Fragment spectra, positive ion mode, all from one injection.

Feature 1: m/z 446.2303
79.0544 13 C6H7+
81.0701 12 C6H9+
91.0543 31 C7H7+
93.0700 16 C7H9+
95.0858 8 C7H11+
98.9843 5 H4O4P+
105.0701 16 C8H9+
107.0855 7 C8H11+
109.1012 4
117.0699 4
119.0856 7 C9H11+
121.1012 9 C9H13+
129.0699 4
131.0857 8 C10H11+
133.1013 17 C10H13+
135.1170 4 C10H15+
145.1017 6 C11H13+
147.1171 7 C11H15+
149.0964 3
157.1011 3
171.1166 6 C13H15+
213.1641 7 C16H21+
231.1738 6 C16H23O+
274.2168 12 C18H28NO+
305.2107 100 C19H29O3+
423.0565 7
428.2210 4 C21H35NO6P+ (loss of H2O)
446.2252 4
Assignment: Level 3: LPE 16:4 | C21H36NO7P | [M+H]+. Retention 8.7 min.

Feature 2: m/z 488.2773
86.0965 22 C5H12N+
104.1071 85 C5H14NO+
115.0755 5 C6H11O2+
125.0002 6 C2H6O4P+
184.0735 100 C5H15NO4P+
470.2675 9 C24H41NO6P+ (loss of H2O)
488.2762 25 C24H43NO7P+ precursor
Assignment: Lipid: LPC 16:4 (C24H42NO7P, [M+H]+). The chain is known only by its carbons and double bonds. Retention 8.7 min.

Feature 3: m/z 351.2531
123.0805 5 C8H11O+
175.1124 5 C12H15O+
207.1378 6 C13H19O2+
235.1330 100 C14H19O3+
319.2266 18 C20H31O3+ (loss of CH4O)
351.2537 86 C21H35O4+ precursor
Assignment: Likely formula C21H34O4 ([M+H]+, ion C21H35O4+). Retention 8.8 min.

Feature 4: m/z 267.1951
81.0699 10 C6H9+
83.0856 15 C6H11+
93.0698 11 C7H9+
95.0856 13 C7H11+
97.1012 38 C7H13+
101.0235 69 C4H5O3+
105.0700 9 C8H9+
107.0855 17 C8H11+
109.0649 13 C7H9O+
109.1014 26 C8H13+
111.1171 17 C8H15+
119.0856 34 C9H11+
121.1013 21 C9H13+
123.0806 29 C8H11O+
123.1169 15 C9H15+
127.1119 13 C8H15O+
133.1012 37 C10H13+
137.0961 23 C9H13O+
145.1015 12 C11H13+
147.1169 17 C11H15+
151.1120 21 C10H15O+
161.0967 16
161.1328 12 C12H17+
163.1117 14 C11H15O+
169.0863 10 C9H13O3+ (loss of C7H14)
175.1114 10
179.1067 45 C11H15O2+ (loss of C5H12O)
179.1430 14 C12H19O+ (loss of C4H8O2)
193.1225 40 C12H17O2+ (loss of C4H10O)
197.1170 24 C11H17O3+ (loss of C5H10)
207.1382 11 C13H19O2+ (loss of C3H8O)
211.1329 13 C12H19O3+ (loss of C4H8)
221.1538 18 C14H21O2+ (loss of C2H6O)
249.1463 13
249.1852 11 C16H25O2+ (loss of H2O)
267.1954 100 C16H27O3+ precursor
Assignment: Composition C16H27O3+; not identified further. Retention 8.8 min.

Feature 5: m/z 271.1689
95.0853 2
109.0284 2
109.1015 2
145.1013 5 C11H13+
159.1169 2
161.0600 24 C10H9O2+
173.0962 13 C12H13O+ (loss of C6H10O)
187.1118 16 C13H15O+ (loss of C5H8O)
215.1070 59 C14H15O2+ (loss of C4H8)
229.1588 4 C16H21O+ (loss of C2H2O)
271.1692 100 C18H23O2+ precursor
Assignment: Composition C18H23O2+; not identified further. Retention 8.8 min.

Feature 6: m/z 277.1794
81.0701 12 C6H9+
95.0855 4 C7H11+
107.0855 3
109.0648 6 C7H9O+
111.0441 13 C6H7O2+
121.1013 4
125.0597 3
133.1014 4
135.1168 4 C10H15+
137.0598 100 C8H9O2+
147.1168 5 C11H15+
149.0964 4
161.0964 6 C11H13O+
175.1118 5 C12H15O+
203.1797 6 C15H23+ (loss of C2H2O3)
231.1745 8 C16H23O+ (loss of CH2O2)
249.1851 5 C16H25O2+ (loss of CO)
277.1782 20 C17H25O3+ precursor
Assignment: Composition C17H25O3+; not identified further. Retention 8.9 min.

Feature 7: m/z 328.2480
81.0701 5
95.0856 5
98.0601 3
99.0805 5
123.0804 5 C8H11O+
140.1071 28 C8H14NO+
141.0912 5
158.1178 100 C8H16NO2+
176.1283 45 C8H18NO3+
310.2372 13 C18H32NO3+ (loss of H2O)
328.2482 34 C18H34NO4+ precursor
Assignment: [M+H]+ of C18H33NO4; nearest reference C1C(=O)OC(C)CCCCCCCC(=O)NC(CC(C)C)C1O, or a close isomer. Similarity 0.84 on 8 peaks. Retention 8.9 min.

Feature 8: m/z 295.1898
81.0700 13 C6H9+
83.0857 7 C6H11+
95.0857 13 C7H11+
97.0647 8 C6H9O+
107.0857 8 C8H11+
109.0650 11 C7H9O+
109.1014 13 C8H13+
111.0443 13 C6H7O2+
119.0857 8 C9H11+
121.1010 13 C9H13+
123.0802 9 C8H11O+
125.0964 6 C8H13O+
133.1014 8 C10H13+
135.1168 7 C10H15+
137.0598 100 C8H9O2+
137.0960 8 C9H13O+
145.1006 6 C11H13+
147.1173 12 C11H15+
149.0965 4
149.1326 7 C11H17+
159.1173 6 C12H15+
161.0963 10 C11H13O+
161.1325 6 C12H17+
163.1118 8 C11H15O+
175.1124 12 C12H15O+
177.1277 6 C12H17O+
179.1066 7 C11H15O2+
189.1277 6 C13H17O+
193.1225 7 C12H17O2+
203.1801 9 C15H23+ (loss of C2H4O4)
213.1633 3
221.1174 6 C13H17O3+ (loss of C4H10O)
231.1748 16 C16H23O+ (loss of CH2O2 + H2O)
249.1849 17 C16H25O2+ (loss of CH2O2)
277.1796 46 C17H25O3+ (loss of H2O)
295.1892 47 C17H27O4+ precursor
Assignment: Composition C17H27O4+; not identified further. Retention 8.9 min.

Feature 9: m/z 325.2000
81.0700 12 C6H9+
93.0700 9 C7H9+
95.0857 11 C7H11+
97.0651 14 C6H9O+
101.0600 12 C5H9O2+
105.0700 6 C8H9+
107.0857 8 C8H11+
109.0649 48 C7H9O+
109.1012 7 C8H13+
111.0440 7 C6H7O2+
119.0858 13 C9H11+
121.1012 77 C9H13+
123.0805 100 C8H11O+
125.0961 4
133.1012 7 C10H13+
135.0804 6 C9H11O+
135.1171 6 C10H15+
137.0964 6 C9H13O+
139.1118 29 C9H15O+
141.0911 11 C8H13O2+
145.1015 13 C11H13+
159.1169 8 C12H15+
161.1326 9 C12H17+
163.1120 39 C11H15O+
169.0862 66 C9H13O3+
185.1328 20
203.1439 16 C14H19O+
207.0329 4
213.1278 6 C15H17O+
225.0441 26
243.0537 11
251.0226 17
267.1591 40 C15H23O4+ (loss of C3H6O)
269.0333 29
289.2151 6
307.0486 28
Assignment: Composition C18H29O5+; not identified further. Retention 8.9 min.

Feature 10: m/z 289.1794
91.0542 3
93.0700 5 C7H9+
95.0492 3
107.0854 4 C8H11+
109.0649 8 C7H9O+
121.0649 5 C8H9O+
121.1013 14 C9H13+
135.0805 4
145.1014 3
147.0806 7 C10H11O+
149.0600 98 C9H9O2+
149.0962 15 C10H13O+
151.0756 7 C9H11O2+
159.1170 3
173.0963 5 C12H13O+
177.0912 11 C11H13O2+
187.1119 5 C13H15O+
189.1276 11 C13H17O+
191.1068 30 C12H15O2+ (loss of C6H10O)
192.1147 9
213.1277 6 C15H17O+ (loss of C3H8O2)
229.1589 8 C16H21O+ (loss of C2H4O2)
271.1692 61 C18H23O2+ (loss of H2O)
289.1795 100 C18H25O3+ precursor
Assignment: Composition C18H25O3+; not identified further. Retention 9.0 min.

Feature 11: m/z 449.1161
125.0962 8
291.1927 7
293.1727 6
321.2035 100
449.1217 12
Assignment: Unknown. Retention 9.0 min.

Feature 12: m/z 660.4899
87.0442 7 C4H7O2+
89.0598 28 C4H9O2+
97.0651 4 C6H9O+
99.0804 6 C6H11O+
101.0600 12 C5H9O2+
101.0963 4 C6H13O+
103.0754 54 C5H11O2+
115.0755 18 C6H11O2+
117.0911 100 C6H13O2+
131.0701 5 C6H11O3+
133.0860 17 C6H13O3+
161.1173 26 C8H17O3+
175.1333 36 C9H19O3+
177.1127 6 C8H17O4+
219.1594 14 C11H23O4+
233.1749 9 C12H25O4+
447.3471 12
448.3506 4
459.2806 8 C20H43O11+
Assignment: Likely formula C32H66O12 ([M+NH4]+, ion C32H70NO12+). Retention 9.0 min.
Candidates for C32H66O12 [M+NH4]+, with the chance of each: CC(O)COC(C)COC(C)COC(C)COC(C)COC(C)COC(C)COC(C)COC(C)COC(C)COCCO (in silico), p=0.08 | CC(CO)OCC(C)OCC(C)OCC(C)OCC(C)OCC(C)OCC(C)OCC(C)OCC(C)OCC(C)OCCO (in silico), p=0.06 | CCOCC(O)COC(C)COC(C)COC(C)COC(C)COC(C)COC(C)COC(C)COC(C)COC(C)CO, p=0.04 | not listed, p=0.82

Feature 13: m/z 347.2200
79.0546 18 C6H7+
81.0337 16 C5H5O+
81.0702 14 C6H9+
91.0544 30 C7H7+
93.0701 27 C7H9+
95.0856 12 C7H11+
97.0649 16 C6H9O+
101.0601 16 C5H9O2+
105.0700 18 C8H9+
107.0861 21 C8H11+
119.0859 14 C9H11+
121.1015 26 C9H13+
123.0805 19 C8H11O+
129.0546 11 C6H9O3+
129.0700 11 C10H9+
131.0858 21 C10H11+
135.0804 12 C9H11O+
135.1171 12 C10H15+
143.0853 7 C11H11+
145.1015 12 C11H13+
147.0808 18 C10H11O+
147.1171 7 C11H15+
149.0963 15 C10H13O+
151.0755 29 C9H11O2+
157.1016 7 C12H13+
169.1010 12 C13H13+
177.0903 7 C11H13O2+
185.1328 12 C14H17+
193.0839 15
203.1437 33 C14H19O+
301.1788 7
311.1996 11
315.1966 15 C20H27O3+ (loss of CH4O)
329.1742 11
329.2110 22 C21H29O3+ (loss of H2O)
347.2215 100 C21H31O4+ precursor
Assignment: Composition C21H31O4+; not identified further. Retention 9.1 min.

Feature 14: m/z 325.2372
79.0545 33 C6H7+
81.0701 58 C6H9+
83.0858 13 C6H11+
85.0651 14 C5H9O+
91.0542 20 C7H7+
93.0700 64 C7H9+
95.0856 47 C7H11+
97.0650 19 C6H9O+
99.0806 11 C6H11O+
105.0701 18 C8H9+
107.0856 51 C8H11+
109.0653 12 C7H9O+
109.1013 42 C8H13+
111.0805 13 C7H11O+
119.0857 26 C9H11+
121.0650 11 C8H9O+
121.1014 65 C9H13+
123.0805 23 C8H11O+
123.1169 21 C9H15+
131.0857 22 C10H11+
133.1013 36 C10H13+
135.1170 100 C10H15+
145.1015 37 C11H13+
147.1172 22 C11H15+
149.1328 50 C11H17+
159.1171 35 C12H15+
163.1121 10 C11H15O+
173.1328 23 C13H17+
187.1488 11
205.1955 12 C15H25+
215.1799 79 C16H23+
233.1904 83 C16H25O+ (loss of C3H8O3)
265.1800 13 C16H25O3+ (loss of C3H8O)
293.1728 15
307.2265 11 C19H31O3+ (loss of H2O)
311.1843 15
Assignment: Composition C19H33O4+; not identified further. Retention 9.1 min.

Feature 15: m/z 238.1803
79.0545 28 C6H7+
81.0701 30 C6H9+
83.0494 6 C5H7O+
83.0857 16 C6H11+
91.0544 57 C7H7+
93.0699 35 C7H9+
95.0856 27 C7H11+
97.0649 58 C6H9O+
105.0700 59 C8H9+
107.0856 18 C8H11+
109.0649 7 C7H9O+
110.0966 9 C7H12N+
111.0808 28 C7H11O+
119.0854 29 C9H11+
121.1012 16 C9H13+
121.8852 5
123.0805 7 C8H11O+
129.0699 39 C10H9+
133.1014 19 C10H13+
135.1169 19 C10H15+
140.1077 4 C8H14NO+ (loss of C6H10O)
143.0856 16 C11H11+ (loss of C3H13NO2)
145.1016 23 C11H13+ (loss of C3H11NO2)
147.1171 73 C11H15+ (loss of C3H9NO2)
161.1328 34 C12H17+ (loss of C2H7NO2)
163.1118 15 C11H15O+ (loss of C3H9NO)
171.1168 100 C13H15+ (loss of CH9NO2)
179.1070 7 C11H15O2+ (loss of C3H9N)
188.1425 5
189.1273 48 C13H17O+ (loss of CH7NO)
197.1015 4
197.1177 24
206.1544 92 C13H20NO+ (loss of CH4O)
220.1435 5
221.1530 5 C14H21O2+ (loss of NH3)
238.1806 43 C14H24NO2+ precursor
Assignment: Best ion formula, uncertain: C14H24NO2+. Retention 9.1 min.

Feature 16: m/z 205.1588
81.0702 3 C6H9+
91.0546 7 C7H7+
95.0858 13 C7H11+
97.0650 3 C6H9O+
97.1014 3 C7H13+
105.0699 9 C8H9+
107.0856 11 C8H11+ (loss of C6H10O)
109.0649 3 C7H9O+ (loss of C7H12)
111.0807 11 C7H11O+ (loss of C7H10)
113.9641 17
117.0697 3 C9H9+ (loss of C5H12O)
119.0858 13 C9H11+ (loss of C5H10O)
121.0647 3 C8H9O+ (loss of C6H12)
121.1012 16 C9H13+ (loss of C5H8O)
131.0857 12 C10H11+ (loss of C4H10O)
131.9743 11
133.1011 3 C10H13+ (loss of C4H8O)
135.0806 3 C9H11O+ (loss of C5H10)
135.1169 10 C10H15+ (loss of C4H6O)
143.0856 4 C11H11+ (loss of C3H10O)
145.1013 40 C11H13+ (loss of C3H8O)
147.0804 11 C10H11O+ (loss of C4H10)
147.1173 13 C11H15+ (loss of C3H6O)
149.0227 3
149.0966 9 C10H13O+ (loss of C4H8)
159.0811 3
159.1173 27 C12H15+ (loss of C2H6O)
161.0963 7 C11H13O+ (loss of C3H8)
161.1334 3 C12H17+ (loss of C2H4O)
163.1122 63 C11H15O+ (loss of C3H6)
172.1249 3
177.1270 9 C12H17O+ (loss of C2H4)
187.0757 20
187.1125 16
187.1485 37 C14H19+ (loss of H2O)
205.1590 100 C14H21O+ precursor
Assignment: Composition C14H21O+; not identified further. Retention 9.1 min.

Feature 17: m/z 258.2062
81.0701 9 C6H9+
83.0857 7 C6H11+
93.0700 3
95.0856 7 C7H11+
97.1013 5 C7H13+
107.0856 7 C8H11+
121.1012 6 C9H13+
163.1483 20 C12H19+ (loss of C2H9NO3)
173.1327 8 C13H17+ (loss of CH11NO3)
180.1748 23 C12H22N+ (loss of C2H6O3)
181.1588 10 C12H21O+ (loss of C2H7NO2)
198.1854 4 C12H24NO+ (loss of C2H4O2)
208.1697 4 C13H22NO+ (loss of CH6O2)
226.1805 100 C13H24NO2+ (loss of CH4O)
Assignment: Composition C14H28NO3+; not identified further. Retention 9.1 min.

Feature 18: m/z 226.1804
79.0544 5 C6H7+
81.0701 20 C6H9+
83.0857 18 C6H11+
84.9597 3
85.0649 2 C5H9O+
86.0602 3
91.0545 5 C7H7+
93.0701 9 C7H9+
95.0857 17 C7H11+
96.0808 2 C6H10N+
97.0649 5 C6H9O+
97.1013 11 C7H13+
100.0756 5 C5H10NO+
107.0856 14 C8H11+
109.1013 4 C8H13+
110.0966 4 C7H12N+
111.0804 6 C7H11O+
114.0912 4 C6H12NO+
117.9799 3
121.1013 13 C9H13+
123.1168 2 C9H15+
124.1123 8 C8H14N+
125.0967 4 C8H13O+
128.1071 2 C7H14NO+ (loss of C6H10O)
131.0856 4 C10H11+ (loss of C3H13NO2)
135.1171 5 C10H15+ (loss of C3H9NO2)
138.1279 4 C9H16N+ (loss of C4H8O2)
162.0076 7
163.1484 27 C12H19+ (loss of CH5NO2)
173.1327 8 C13H17+ (loss of 2 H2O + NH3)
180.1749 65 C12H22N+ (loss of CH2O2)
181.1590 12 C12H21O+ (loss of CH3NO)
190.1587 4 C13H20N+ (loss of 2 H2O)
198.1856 10
208.1696 6 C13H22NO+ (loss of H2O)
226.1805 100 C13H24NO2+ precursor
Assignment: Level 3: related to the [M+H-H2O]+ ion of Brassylic acid, O=C(O)CCCCCCCCCCCC(=O)O, with +HN -O (-0.9840 Da). (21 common, 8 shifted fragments) That gives C13H24NO2+. The formula is firmer than the structure. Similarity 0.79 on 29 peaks. Possibly an in-source product of scan 17. Retention 9.1 min.

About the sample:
Species: Pseudo-nitzschia hasleana
Instrument: Q-Exactive
Study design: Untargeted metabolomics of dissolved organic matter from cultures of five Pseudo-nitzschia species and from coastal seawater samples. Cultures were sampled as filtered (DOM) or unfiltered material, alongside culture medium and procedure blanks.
Material: culture dissolved organic matter
Extract: filtered (DOM)
Data set: Pseudonitzschia Metabolomes
